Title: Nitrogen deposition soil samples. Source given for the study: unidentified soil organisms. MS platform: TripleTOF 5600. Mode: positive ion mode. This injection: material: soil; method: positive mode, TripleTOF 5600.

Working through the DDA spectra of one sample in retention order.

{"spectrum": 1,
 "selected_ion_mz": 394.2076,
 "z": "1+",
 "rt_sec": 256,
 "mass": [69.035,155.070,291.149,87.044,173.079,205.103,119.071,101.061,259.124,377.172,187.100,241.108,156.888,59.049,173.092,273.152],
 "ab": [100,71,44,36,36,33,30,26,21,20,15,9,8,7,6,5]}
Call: The ion is C17H32NO9+. Class: Carboxylic acids and derivatives. Confidence 0.97.
Assigned peaks: 205.103 C16H13+; 173.079 C8H13O4+; 155.070 C8H11O3+; 119.071 C5H11O3+; 101.061 C5H9O2+; 87.044 C4H7O2+; 69.035 C4H5O+; 59.049 C3H7O+

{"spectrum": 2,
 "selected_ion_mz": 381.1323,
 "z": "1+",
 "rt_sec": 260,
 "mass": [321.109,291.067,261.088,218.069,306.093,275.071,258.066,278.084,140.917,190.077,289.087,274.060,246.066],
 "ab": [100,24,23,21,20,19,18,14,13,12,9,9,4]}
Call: The ion is C22H21O6+. This ion alone may not settle the call. Confidence 0.93.
Assigned peaks: 321.109 C20H17O4+ loss of C2H4O2; 291.067 C18H11O4+ loss of C4H10O2; 289.087 C19H13O3+ loss of C3H8O3; 275.071 C18H11O3+

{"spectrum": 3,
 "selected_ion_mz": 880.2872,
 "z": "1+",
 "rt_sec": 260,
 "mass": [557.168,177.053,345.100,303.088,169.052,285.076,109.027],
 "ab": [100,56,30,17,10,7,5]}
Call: The ion is C40H50NO21+. Class: Carboxylic acids and derivatives. Confidence 1.00.
Assigned peaks: 303.088 C16H15O6+; 285.076 C16H13O5+
